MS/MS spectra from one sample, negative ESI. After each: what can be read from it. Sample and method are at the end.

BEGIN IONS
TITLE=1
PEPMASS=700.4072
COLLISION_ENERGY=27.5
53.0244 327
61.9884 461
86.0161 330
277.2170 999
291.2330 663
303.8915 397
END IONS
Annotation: Unknown.

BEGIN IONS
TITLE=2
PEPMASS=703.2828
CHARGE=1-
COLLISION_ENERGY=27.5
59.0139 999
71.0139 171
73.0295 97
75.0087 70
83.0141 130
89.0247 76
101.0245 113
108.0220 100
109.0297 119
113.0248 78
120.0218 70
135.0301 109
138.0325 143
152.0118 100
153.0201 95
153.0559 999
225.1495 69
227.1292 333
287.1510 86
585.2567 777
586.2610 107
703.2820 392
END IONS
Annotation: Best ion formula, uncertain: C32H47O17-. (p = 0.55).
Peak formulas, by exact mass: 59.0139 = C2H3O2-; 71.0139 = C3H3O2-; 73.0295 = C3H5O2-; 75.0087 = C2H3O3-; 83.0141 = C4H3O2-; 89.0247 = C3H5O3-; 101.0245 = C4H5O3-; 108.0220 = C6H4O2-•; 109.0297 = C6H5O2-; 113.0248 = C5H5O3-; 135.0301 = C4H7O5-; 138.0325 = C7H6O3-•; 152.0118 = C7H4O4-•; 153.0201 = C7H5O4-; 153.0559 = C8H9O3-; 225.1495 = C13H21O3-; 227.1292 = C12H19O4-; 287.1510 = C14H23O6-; 585.2567 = C28H41O13-; 703.2820 = C32H47O17- (precursor)

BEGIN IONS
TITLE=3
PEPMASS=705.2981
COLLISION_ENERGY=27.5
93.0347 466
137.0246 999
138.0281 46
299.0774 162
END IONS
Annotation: No annotation.

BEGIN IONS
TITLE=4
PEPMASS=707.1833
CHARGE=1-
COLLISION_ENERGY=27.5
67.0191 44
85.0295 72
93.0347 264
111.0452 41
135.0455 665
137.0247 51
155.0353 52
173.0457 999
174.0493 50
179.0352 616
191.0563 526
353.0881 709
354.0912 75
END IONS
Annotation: Composition C32H35O18-; not identified further. Class: Organooxygen compounds. (p = 0.99).
Peak formulas, by exact mass: 67.0191 = C4H3O-; 85.0295 = C4H5O2-; 93.0347 = C6H5O-; 111.0452 = C6H7O2-; 135.0455 = C8H7O2-; 137.0247 = C7H5O3-; 155.0353 = C7H7O4-; 173.0457 = C7H9O5-; 179.0352 = C9H7O4-; 191.0563 = C7H11O6-; 353.0881 = C16H17O9-

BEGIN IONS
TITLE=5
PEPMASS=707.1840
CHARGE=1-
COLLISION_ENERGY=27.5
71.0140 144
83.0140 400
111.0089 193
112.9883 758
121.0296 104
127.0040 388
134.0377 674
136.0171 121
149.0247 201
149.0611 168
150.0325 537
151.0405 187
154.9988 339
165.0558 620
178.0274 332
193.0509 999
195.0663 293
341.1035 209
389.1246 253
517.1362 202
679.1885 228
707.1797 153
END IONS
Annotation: Best ion formula, uncertain: C32H35O18-. (p = 0.83).
Peak formulas, by exact mass: 71.0140 = C3H3O2-; 83.0140 = C4H3O2-; 111.0089 = C5H3O3-; 112.9883 = C4HO4-; 121.0296 = C7H5O2-; 127.0040 = C5H3O4-; 134.0377 = C8H6O2-•; 136.0171 = C7H4O3-•; 149.0247 = C8H5O3-; 149.0611 = C9H9O2-; 150.0325 = C8H6O3-•; 151.0405 = C8H7O3-; 165.0558 = C9H9O3-; 178.0274 = C9H6O4-•; 193.0509 = C10H9O4-; 195.0663 = C10H11O4-; 341.1035 = C19H17O6-; 389.1246 = C20H21O8-; 517.1362 = C25H25O12-; 679.1885 = C31H35O17- (CO lost); 707.1797 = C32H35O18- (precursor)

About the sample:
Organism listed for the study: Platycodon grandiflorus
Instrument: Q Exactive
Data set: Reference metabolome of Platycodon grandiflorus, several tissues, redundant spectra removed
